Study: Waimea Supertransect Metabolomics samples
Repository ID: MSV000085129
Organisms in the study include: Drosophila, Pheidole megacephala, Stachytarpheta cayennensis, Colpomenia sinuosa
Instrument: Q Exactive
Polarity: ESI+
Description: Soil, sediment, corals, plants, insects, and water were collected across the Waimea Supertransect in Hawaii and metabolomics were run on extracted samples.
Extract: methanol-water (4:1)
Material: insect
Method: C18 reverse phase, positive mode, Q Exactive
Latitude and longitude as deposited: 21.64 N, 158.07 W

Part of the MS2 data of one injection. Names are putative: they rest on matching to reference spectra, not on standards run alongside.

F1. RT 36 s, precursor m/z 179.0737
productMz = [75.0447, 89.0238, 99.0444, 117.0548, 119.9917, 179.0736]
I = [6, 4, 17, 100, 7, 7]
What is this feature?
(4-carboxy-3-hydroxybutyl)-dimethylsulfanium, C[S+](C)CCC(O)CC(=O)O or a close isomer (C7H15O3S, [M]+). Confidence 0.96.
Peak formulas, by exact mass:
  75.0447 = C3H7O2+
  89.0238 = C3H5O3+ loss of C4H10S
  99.0444 = C5H7O2+ loss of C2H8OS
  117.0548 = C5H9O3+ loss of C2H6S
  179.0736 = C7H15O3S+ precursor

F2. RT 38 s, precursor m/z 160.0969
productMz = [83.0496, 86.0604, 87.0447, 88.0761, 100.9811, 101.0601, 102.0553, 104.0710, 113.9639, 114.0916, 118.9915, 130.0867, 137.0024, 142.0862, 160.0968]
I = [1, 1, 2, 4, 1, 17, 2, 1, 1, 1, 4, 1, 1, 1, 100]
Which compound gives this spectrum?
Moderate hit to C2:0 N-Acyl 5-aminovaleric acid, CC(=O)NCCCCC(=O)O; C7H13NO3 as [M+H]+. The formula is firmer than the structure.
Peak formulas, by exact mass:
  83.0496 = C5H7O+ loss of C2H7NO2
  86.0604 = C4H8NO+ loss of C3H6O2
  88.0761 = C4H10NO+ loss of C3H4O2
  101.0601 = C5H9O2+ loss of C2H5NO
  102.0553 = C4H8NO2+ loss of C3H6O
  114.0916 = C6H12NO+ loss of CH2O2
  130.0867 = C6H12NO2+ loss of CH2O
  142.0862 = C7H12NO2+ loss of H2O
  160.0968 = C7H14NO3+ precursor

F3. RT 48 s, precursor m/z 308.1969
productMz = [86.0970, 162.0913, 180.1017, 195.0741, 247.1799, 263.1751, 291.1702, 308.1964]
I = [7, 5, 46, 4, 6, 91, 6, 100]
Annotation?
Ion formula probably C16H26N3O3+. Confidence 0.88.
Peak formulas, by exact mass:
  86.0970 = C5H12N+
  162.0913 = C10H12NO+
  180.1017 = C10H14NO2+
  263.1751 = C15H23N2O2+ loss of CH3NO
  291.1702 = C16H23N2O3+ loss of NH3
  308.1964 = C16H26N3O3+ precursor

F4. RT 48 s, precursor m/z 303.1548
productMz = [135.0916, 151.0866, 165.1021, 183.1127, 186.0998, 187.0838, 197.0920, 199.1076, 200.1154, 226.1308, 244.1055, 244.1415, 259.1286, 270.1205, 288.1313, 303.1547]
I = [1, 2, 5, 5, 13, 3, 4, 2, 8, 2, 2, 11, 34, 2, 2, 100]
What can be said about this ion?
Ion C13H23N2O6+, likely [M+H]+ of C13H22N2O6; structure open. Confidence 1.00.
Peak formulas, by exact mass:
  135.0916 = C8H11N2+
  151.0866 = C8H11N2O+
  165.1021 = C9H13N2O+
  183.1127 = C9H15N2O2+
  197.0920 = C9H13N2O3+
  199.1076 = C9H15N2O3+
  259.1286 = C11H19N2O5+ loss of C2H4O
  303.1547 = C13H23N2O6+ precursor
Candidates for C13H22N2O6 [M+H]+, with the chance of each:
  CN=C1CC(O)(CO)CC(NC(C(=O)O)C(C)O)=C1OC (0.39)
  COC1=C(NCC(C)O)CC(O)(CO)CC1=NCC(=O)O (0.14)
  Palythinol, COC1=C(NC(C)CO)CC(O)(CO)CC1=NCC(=O)O (0.10)
  not listed (0.37)

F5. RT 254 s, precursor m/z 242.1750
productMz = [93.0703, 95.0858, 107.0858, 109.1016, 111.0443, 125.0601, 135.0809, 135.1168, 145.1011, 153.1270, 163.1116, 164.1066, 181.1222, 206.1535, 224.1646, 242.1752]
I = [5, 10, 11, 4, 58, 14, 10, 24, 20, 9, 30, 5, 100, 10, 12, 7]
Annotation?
Composition C13H24NO3+; not identified further. Confidence 1.00.
Peak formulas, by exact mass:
  93.0703 = C7H9+
  95.0858 = C7H11+
  107.0858 = C8H11+
  109.1016 = C8H13+
  111.0443 = C6H7O2+
  125.0601 = C7H9O2+
  135.1168 = C10H15+
  145.1011 = C11H13+ loss of C2H11NO3
  153.1270 = C10H17O+ loss of C3H7NO2
  163.1116 = C11H15O+ loss of C2H9NO2
  164.1066 = C10H14NO+ loss of C3H10O2
  181.1222 = C11H17O2+ loss of C2H7NO
  206.1535 = C13H20NO+ loss of 2 H2O
  224.1646 = C13H22NO2+ loss of H2O
  242.1752 = C13H24NO3+ precursor

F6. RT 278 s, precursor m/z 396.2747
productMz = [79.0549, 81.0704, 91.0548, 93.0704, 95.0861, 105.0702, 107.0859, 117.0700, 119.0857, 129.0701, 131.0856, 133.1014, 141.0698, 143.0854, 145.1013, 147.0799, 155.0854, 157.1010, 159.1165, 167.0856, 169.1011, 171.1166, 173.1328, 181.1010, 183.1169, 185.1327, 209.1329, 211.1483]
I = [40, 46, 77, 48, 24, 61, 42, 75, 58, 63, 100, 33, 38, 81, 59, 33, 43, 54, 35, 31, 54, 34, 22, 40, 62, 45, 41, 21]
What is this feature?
Composition C22H38NO5+; not identified further. Confidence 1.00.
Peak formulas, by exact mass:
  79.0549 = C6H7+
  81.0704 = C6H9+
  91.0548 = C7H7+
  93.0704 = C7H9+
  95.0861 = C7H11+
  105.0702 = C8H9+
  107.0859 = C8H11+
  117.0700 = C9H9+
  119.0857 = C9H11+
  129.0701 = C10H9+
  131.0856 = C10H11+
  133.1014 = C10H13+
  141.0698 = C11H9+
  143.0854 = C11H11+
  145.1013 = C11H13+
  147.0799 = C10H11O+
  155.0854 = C12H11+
  157.1010 = C12H13+
  159.1165 = C12H15+
  167.0856 = C13H11+
  169.1011 = C13H13+
  171.1166 = C13H15+
  173.1328 = C13H17+
  181.1010 = C14H13+
  183.1169 = C14H15+
  185.1327 = C14H17+
  209.1329 = C16H17+
  211.1483 = C16H19+

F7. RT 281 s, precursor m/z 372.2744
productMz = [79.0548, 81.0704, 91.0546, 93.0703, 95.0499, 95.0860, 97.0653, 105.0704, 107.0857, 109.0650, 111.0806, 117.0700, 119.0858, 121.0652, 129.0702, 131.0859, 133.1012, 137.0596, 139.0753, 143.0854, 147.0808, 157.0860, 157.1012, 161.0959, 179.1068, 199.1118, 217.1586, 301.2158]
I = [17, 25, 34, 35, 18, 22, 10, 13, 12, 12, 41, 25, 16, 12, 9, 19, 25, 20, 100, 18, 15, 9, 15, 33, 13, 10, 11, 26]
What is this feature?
Composition C20H38NO5+; not identified further. Confidence 1.00.
Peak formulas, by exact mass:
  79.0548 = C6H7+
  81.0704 = C6H9+
  91.0546 = C7H7+
  93.0703 = C7H9+
  95.0499 = C6H7O+
  95.0860 = C7H11+
  97.0653 = C6H9O+
  105.0704 = C8H9+
  107.0857 = C8H11+
  109.0650 = C7H9O+
  111.0806 = C7H11O+
  117.0700 = C9H9+
  119.0858 = C9H11+
  121.0652 = C8H9O+
  129.0702 = C10H9+
  131.0859 = C10H11+
  133.1012 = C10H13+
  137.0596 = C8H9O2+
  139.0753 = C8H11O2+
  143.0854 = C11H11+
  147.0808 = C10H11O+
  157.0860 = C8H13O3+
  157.1012 = C12H13+
  161.0959 = C11H13O+
  179.1068 = C11H15O2+
  199.1118 = C14H15O+
  301.2158 = C20H29O2+ loss of H9NO3

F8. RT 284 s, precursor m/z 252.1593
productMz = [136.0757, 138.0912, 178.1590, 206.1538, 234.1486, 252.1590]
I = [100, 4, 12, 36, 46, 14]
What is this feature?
Ion C14H22NO3+, likely [M+H]+ of C14H21NO3; structure open. Confidence 0.84.
Peak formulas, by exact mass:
  136.0757 = C8H10NO+
  138.0912 = C8H12NO+
  178.1590 = C12H20N+ loss of C2H2O3
  206.1538 = C13H20NO+ loss of CH2O2
  234.1486 = C14H20NO2+ loss of H2O
  252.1590 = C14H22NO3+ precursor

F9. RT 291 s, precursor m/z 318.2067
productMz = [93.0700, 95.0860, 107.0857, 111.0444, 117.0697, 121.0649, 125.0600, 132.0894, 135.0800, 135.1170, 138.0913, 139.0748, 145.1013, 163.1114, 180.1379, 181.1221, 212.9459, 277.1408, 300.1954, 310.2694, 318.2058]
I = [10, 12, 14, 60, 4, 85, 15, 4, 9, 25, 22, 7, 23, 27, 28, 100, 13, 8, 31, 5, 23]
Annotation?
Composition C19H28NO3+; not identified further. Confidence 0.99.
Peak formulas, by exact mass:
  93.0700 = C7H9+
  95.0860 = C7H11+
  107.0857 = C8H11+
  111.0444 = C6H7O2+
  117.0697 = C9H9+
  121.0649 = C8H9O+
  125.0600 = C7H9O2+
  135.0800 = C9H11O+
  135.1170 = C10H15+
  138.0913 = C8H12NO+
  139.0748 = C8H11O2+
  145.1013 = C11H13+
  163.1114 = C11H15O+
  180.1379 = C11H18NO+
  181.1221 = C11H17O2+
  300.1954 = C19H26NO2+ loss of H2O
  318.2058 = C19H28NO3+ precursor

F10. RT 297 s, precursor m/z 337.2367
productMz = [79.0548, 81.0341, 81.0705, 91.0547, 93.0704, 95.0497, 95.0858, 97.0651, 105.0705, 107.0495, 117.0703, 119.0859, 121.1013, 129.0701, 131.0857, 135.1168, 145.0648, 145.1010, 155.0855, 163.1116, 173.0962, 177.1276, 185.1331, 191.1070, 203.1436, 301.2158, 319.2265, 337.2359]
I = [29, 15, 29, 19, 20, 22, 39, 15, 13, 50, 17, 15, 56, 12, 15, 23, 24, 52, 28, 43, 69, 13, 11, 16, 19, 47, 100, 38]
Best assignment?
Composition C20H33O4+; not identified further. Confidence 1.00.
Peak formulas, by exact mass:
  79.0548 = C6H7+
  81.0341 = C5H5O+
  81.0705 = C6H9+
  91.0547 = C7H7+
  93.0704 = C7H9+
  95.0497 = C6H7O+
  95.0858 = C7H11+
  97.0651 = C6H9O+
  105.0705 = C8H9+
  107.0495 = C7H7O+
  117.0703 = C9H9+
  119.0859 = C9H11+
  121.1013 = C9H13+
  129.0701 = C10H9+
  131.0857 = C10H11+
  135.1168 = C10H15+
  145.0648 = C10H9O+
  145.1010 = C11H13+
  155.0855 = C12H11+
  163.1116 = C11H15O+
  173.0962 = C12H13O+
  177.1276 = C12H17O+
  185.1331 = C14H17+
  191.1070 = C12H15O2+
  203.1436 = C14H19O+
  301.2158 = C20H29O2+ loss of 2 H2O
  319.2265 = C20H31O3+ loss of H2O
  337.2359 = C20H33O4+ precursor
Candidates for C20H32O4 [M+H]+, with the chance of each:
  Prostaglandin A1, CCCCCC(O)C=CC1C=CC(=O)C1CCCCCCC(=O)O (0.19)
  CCCCCC1=CCC2C(CC(=O)C2CCCCCCC(=O)O)O1 (0.05)
  8-[5-(3-oxooctyl)furan-2-yl]octanoic acid, CCCCCC(=O)CCc1ccc(CCCCCCCC(=O)O)o1 (0.04)
  not listed (0.72)

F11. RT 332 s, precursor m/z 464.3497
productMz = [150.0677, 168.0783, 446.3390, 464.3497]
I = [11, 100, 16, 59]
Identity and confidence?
Composition C24H51NO5P+; not identified further. Confidence 0.99.
Peak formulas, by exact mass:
  168.0783 = C5H15NO3P+
  446.3390 = C24H49NO4P+ loss of H2O
  464.3497 = C24H51NO5P+ precursor

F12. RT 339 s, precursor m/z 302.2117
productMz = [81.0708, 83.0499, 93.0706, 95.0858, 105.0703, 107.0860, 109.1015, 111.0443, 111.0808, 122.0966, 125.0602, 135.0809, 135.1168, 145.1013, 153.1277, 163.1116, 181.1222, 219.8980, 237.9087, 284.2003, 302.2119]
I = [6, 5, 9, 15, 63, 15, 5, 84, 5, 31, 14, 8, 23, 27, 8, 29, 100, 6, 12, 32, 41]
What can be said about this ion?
Ion C19H28NO2+, likely [M+H]+ of C19H27NO2; structure open. Confidence 0.78.
Peak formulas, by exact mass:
  81.0708 = C6H9+
  83.0499 = C5H7O+
  93.0706 = C7H9+
  95.0858 = C7H11+
  105.0703 = C8H9+
  107.0860 = C8H11+
  109.1015 = C8H13+
  111.0443 = C6H7O2+
  111.0808 = C7H11O+
  122.0966 = C8H12N+
  125.0602 = C7H9O2+
  135.0809 = C9H11O+
  135.1168 = C10H15+
  145.1013 = C11H13+
  153.1277 = C10H17O+
  163.1116 = C11H15O+
  181.1222 = C11H17O2+
  302.2119 = C19H28NO2+ precursor

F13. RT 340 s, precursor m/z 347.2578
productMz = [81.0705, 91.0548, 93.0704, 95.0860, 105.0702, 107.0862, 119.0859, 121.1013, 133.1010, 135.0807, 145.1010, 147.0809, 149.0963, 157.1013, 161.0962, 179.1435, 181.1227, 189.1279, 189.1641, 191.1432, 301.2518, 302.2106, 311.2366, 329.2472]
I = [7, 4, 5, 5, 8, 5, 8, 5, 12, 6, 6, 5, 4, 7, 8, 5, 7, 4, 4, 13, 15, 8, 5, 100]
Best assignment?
Level 3: related to the [M+H-H2O]+ ion of Prostaglandin A1, CCCCCC(O)C=CC1C=CC(=O)C1CCCCCCC(=O)O, with +C2H4 (+28.0313 Da). That gives C22H35O3+. Treat the relationship as a lead only.
Peak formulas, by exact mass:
  81.0705 = C6H9+
  91.0548 = C7H7+
  93.0704 = C7H9+
  95.0860 = C7H11+
  105.0702 = C8H9+
  107.0862 = C8H11+
  119.0859 = C9H11+
  121.1013 = C9H13+
  133.1010 = C10H13+
  135.0807 = C9H11O+
  145.1010 = C11H13+
  147.0809 = C10H11O+
  149.0963 = C10H13O+
  157.1013 = C12H13+
  161.0962 = C11H13O+
  189.1279 = C13H17O+
  189.1641 = C14H21+
  191.1432 = C13H19O+
  311.2366 = C22H31O+ loss of 2 H2O
  329.2472 = C22H33O2+ loss of H2O

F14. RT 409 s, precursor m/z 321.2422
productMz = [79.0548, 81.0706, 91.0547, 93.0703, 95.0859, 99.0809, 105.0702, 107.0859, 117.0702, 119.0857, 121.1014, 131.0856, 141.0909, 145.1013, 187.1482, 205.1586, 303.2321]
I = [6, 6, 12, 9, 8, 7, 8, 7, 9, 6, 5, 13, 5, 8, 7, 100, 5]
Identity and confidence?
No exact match. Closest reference: FA 18:3;O ([M+H]+ 295.2268), shifted by +26.0157 (+C2H2). That gives C20H32O3 ([M+H]+). The scaffold is a hypothesis.
Peak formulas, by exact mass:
  79.0548 = C6H7+
  81.0706 = C6H9+
  91.0547 = C7H7+
  93.0703 = C7H9+
  95.0859 = C7H11+
  99.0809 = C6H11O+
  105.0702 = C8H9+
  107.0859 = C8H11+
  117.0702 = C9H9+
  119.0857 = C9H11+
  121.1014 = C9H13+
  131.0856 = C10H11+
  141.0909 = C8H13O2+
  145.1013 = C11H13+
  187.1482 = C14H19+
  205.1586 = C14H21O+
  303.2321 = C20H31O2+ loss of H2O

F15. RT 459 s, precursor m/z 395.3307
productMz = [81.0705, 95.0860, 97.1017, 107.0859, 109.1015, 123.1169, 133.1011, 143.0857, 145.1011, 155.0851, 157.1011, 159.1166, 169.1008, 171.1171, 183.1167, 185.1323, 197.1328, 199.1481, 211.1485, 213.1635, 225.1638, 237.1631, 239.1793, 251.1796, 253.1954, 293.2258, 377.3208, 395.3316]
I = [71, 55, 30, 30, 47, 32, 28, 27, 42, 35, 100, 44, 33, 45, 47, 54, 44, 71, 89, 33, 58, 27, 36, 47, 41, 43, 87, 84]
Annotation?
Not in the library, but it fragments like Ergosterol (CC(C)C(C)C=CC(C)C1CCC2C3=CC=C4CC(O)CCC4(C)C3CCC21C) offset by -2.0157 = -H2. So [M+H]+ of C28H42O. Most simply two fewer hydrogens (one more ring or double bond), position undetermined. The link is tentative.
Peak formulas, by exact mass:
  81.0705 = C6H9+
  95.0860 = C7H11+
  107.0859 = C8H11+
  109.1015 = C8H13+
  123.1169 = C9H15+
  133.1011 = C10H13+
  143.0857 = C11H11+
  145.1011 = C11H13+
  155.0851 = C12H11+
  157.1011 = C12H13+
  159.1166 = C12H15+
  169.1008 = C13H13+
  171.1171 = C13H15+
  183.1167 = C14H15+
  185.1323 = C14H17+
  197.1328 = C15H17+
  199.1481 = C15H19+
  211.1485 = C16H19+
  213.1635 = C16H21+
  225.1638 = C17H21+
  239.1793 = C18H23+
  251.1796 = C19H23+
  253.1954 = C19H25+
  377.3208 = C28H41+ loss of H2O
  395.3316 = C28H43O+ precursor

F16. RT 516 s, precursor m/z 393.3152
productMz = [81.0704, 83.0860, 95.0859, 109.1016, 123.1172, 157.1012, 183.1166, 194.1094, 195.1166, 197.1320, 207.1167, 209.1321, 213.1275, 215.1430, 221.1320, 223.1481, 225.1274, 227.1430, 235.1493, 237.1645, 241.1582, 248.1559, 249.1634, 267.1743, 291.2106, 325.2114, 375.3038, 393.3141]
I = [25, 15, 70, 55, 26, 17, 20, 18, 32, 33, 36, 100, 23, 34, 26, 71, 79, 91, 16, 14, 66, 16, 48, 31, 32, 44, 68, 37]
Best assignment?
Ion formula probably C28H41O+. Confidence 0.80.
Peak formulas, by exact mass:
  81.0704 = C6H9+
  83.0860 = C6H11+
  95.0859 = C7H11+
  109.1016 = C8H13+
  123.1172 = C9H15+
  157.1012 = C12H13+
  183.1166 = C14H15+
  194.1094 = C15H14+•
  195.1166 = C15H15+
  197.1320 = C15H17+
  207.1167 = C16H15+
  209.1321 = C16H17+
  213.1275 = C15H17O+
  215.1430 = C15H19O+
  221.1320 = C17H17+
  223.1481 = C17H19+
  225.1274 = C16H17O+
  227.1430 = C16H19O+
  235.1493 = C18H19+
  237.1645 = C18H21+
  241.1582 = C17H21O+
  248.1559 = C19H20+•
  249.1634 = C19H21+
  267.1743 = C19H23O+
  291.2106 = C22H27+
  393.3141 = C28H41O+ precursor

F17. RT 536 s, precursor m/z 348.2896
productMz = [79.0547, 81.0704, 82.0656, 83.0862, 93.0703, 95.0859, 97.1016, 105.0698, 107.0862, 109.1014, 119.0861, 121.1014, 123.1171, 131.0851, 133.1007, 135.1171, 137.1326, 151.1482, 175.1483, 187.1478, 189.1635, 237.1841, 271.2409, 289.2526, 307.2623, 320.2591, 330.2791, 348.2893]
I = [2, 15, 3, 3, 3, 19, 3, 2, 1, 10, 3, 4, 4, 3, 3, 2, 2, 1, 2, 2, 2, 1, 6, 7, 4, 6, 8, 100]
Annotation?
Composition C22H38NO2+; not identified further. Confidence 0.98.
Peak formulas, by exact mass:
  79.0547 = C6H7+
  81.0704 = C6H9+
  82.0656 = C5H8N+
  83.0862 = C6H11+
  93.0703 = C7H9+
  95.0859 = C7H11+
  97.1016 = C7H13+
  105.0698 = C8H9+
  107.0862 = C8H11+
  109.1014 = C8H13+
  119.0861 = C9H11+
  121.1014 = C9H13+
  123.1171 = C9H15+
  131.0851 = C10H11+
  133.1007 = C10H13+
  135.1171 = C10H15+
  137.1326 = C10H17+
  151.1482 = C11H19+
  175.1483 = C13H19+
  187.1478 = C14H19+
  189.1635 = C14H21+
  289.2526 = C20H33O+ loss of C2H5NO
  320.2591 = C20H34NO2+ loss of C2H4
  330.2791 = C22H36NO+ loss of H2O
  348.2893 = C22H38NO2+ precursor

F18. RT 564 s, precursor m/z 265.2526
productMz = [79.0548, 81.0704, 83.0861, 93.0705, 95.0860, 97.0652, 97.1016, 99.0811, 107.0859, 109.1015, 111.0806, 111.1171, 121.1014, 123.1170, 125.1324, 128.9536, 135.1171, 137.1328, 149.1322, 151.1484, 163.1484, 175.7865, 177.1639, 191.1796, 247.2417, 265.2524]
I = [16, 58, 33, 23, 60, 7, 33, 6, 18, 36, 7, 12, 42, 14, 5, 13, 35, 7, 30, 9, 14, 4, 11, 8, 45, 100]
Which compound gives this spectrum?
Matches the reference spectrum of FA 18:1: C18H34O2, ion [M+H-H2O]+.
Peak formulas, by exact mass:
  79.0548 = C6H7+
  81.0704 = C6H9+
  83.0861 = C6H11+
  93.0705 = C7H9+
  95.0860 = C7H11+
  97.0652 = C6H9O+
  97.1016 = C7H13+
  99.0811 = C6H11O+
  107.0859 = C8H11+
  109.1015 = C8H13+
  111.0806 = C7H11O+
  111.1171 = C8H15+
  121.1014 = C9H13+
  123.1170 = C9H15+
  125.1324 = C9H17+
  135.1171 = C10H15+
  137.1328 = C10H17+
  149.1322 = C11H17+
  151.1484 = C11H19+
  163.1484 = C12H19+
  177.1639 = C13H21+ loss of C5H12O
  191.1796 = C14H23+ loss of C4H10O
  247.2417 = C18H31+ loss of H2O
  265.2524 = C18H33O+ precursor

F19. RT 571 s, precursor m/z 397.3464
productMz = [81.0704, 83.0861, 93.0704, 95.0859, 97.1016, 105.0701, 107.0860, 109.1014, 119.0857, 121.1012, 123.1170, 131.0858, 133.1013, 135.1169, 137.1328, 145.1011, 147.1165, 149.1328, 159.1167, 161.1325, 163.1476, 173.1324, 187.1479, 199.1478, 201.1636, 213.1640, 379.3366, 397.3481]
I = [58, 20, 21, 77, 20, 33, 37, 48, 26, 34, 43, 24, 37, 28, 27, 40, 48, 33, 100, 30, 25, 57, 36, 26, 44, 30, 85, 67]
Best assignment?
Composition C28H45O+; not identified further. Confidence 1.00.
Peak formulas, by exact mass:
  81.0704 = C6H9+
  83.0861 = C6H11+
  93.0704 = C7H9+
  95.0859 = C7H11+
  97.1016 = C7H13+
  105.0701 = C8H9+
  107.0860 = C8H11+
  109.1014 = C8H13+
  119.0857 = C9H11+
  121.1012 = C9H13+
  123.1170 = C9H15+
  131.0858 = C10H11+
  133.1013 = C10H13+
  135.1169 = C10H15+
  137.1328 = C10H17+
  145.1011 = C11H13+
  147.1165 = C11H15+
  149.1328 = C11H17+
  159.1167 = C12H15+
  161.1325 = C12H17+
  163.1476 = C12H19+
  173.1324 = C13H17+
  187.1479 = C14H19+
  199.1478 = C15H19+
  201.1636 = C15H21+
  213.1640 = C16H21+
  379.3366 = C28H43+ loss of H2O
  397.3481 = C28H45O+ precursor
Candidates, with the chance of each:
  CC(C)=C(C)CCC(C)C1CCC2C3=CC=C4CC(O)CCC4(C)C3CCC21C as [M+H]+ (0.17)
  CC(CCC(C)C(C)(C)O)C1CCC2C3=CC=C4CC(O)CCC4(C)C3CCC21C as [M+H-H2O]+ (0.09)
  not listed (0.74)

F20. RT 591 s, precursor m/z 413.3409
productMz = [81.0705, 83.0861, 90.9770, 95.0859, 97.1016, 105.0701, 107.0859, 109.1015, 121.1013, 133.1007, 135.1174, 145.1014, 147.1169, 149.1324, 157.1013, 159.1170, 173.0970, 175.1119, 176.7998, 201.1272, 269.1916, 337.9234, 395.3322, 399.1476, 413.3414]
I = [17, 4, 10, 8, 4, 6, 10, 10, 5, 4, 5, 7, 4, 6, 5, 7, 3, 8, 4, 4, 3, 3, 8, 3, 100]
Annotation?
Composition C28H45O2+; not identified further. Confidence 1.00.
Peak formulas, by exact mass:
  81.0705 = C6H9+
  83.0861 = C6H11+
  95.0859 = C7H11+
  97.1016 = C7H13+
  105.0701 = C8H9+
  107.0859 = C8H11+
  109.1015 = C8H13+
  121.1013 = C9H13+
  133.1007 = C10H13+
  135.1174 = C10H15+
  145.1014 = C11H13+
  147.1169 = C11H15+
  149.1324 = C11H17+
  157.1013 = C12H13+
  159.1170 = C12H15+
  173.0970 = C12H13O+
  175.1119 = C12H15O+
  201.1272 = C14H17O+
  395.3322 = C28H43O+ loss of H2O
  413.3414 = C28H45O2+ precursor
Candidates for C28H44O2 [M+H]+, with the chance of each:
  C=C(CCC(C)C1CCC2C3C(=O)C=C4CC(O)CCC4(C)C3CCC12C)C(C)C (0.22)
  1alpha-hydroxyvitamin D2, C=C1C(=CC=C2CCCC3(C)C2CCC3C(C)C=CC(C)C(C)C)CC(O)CC1O (0.12)
  CCC(C=CCC1CCC2C3C(=O)C=C4CC(O)CCC4(C)C3CCC12C)C(C)C (0.05)
  not listed (0.61)
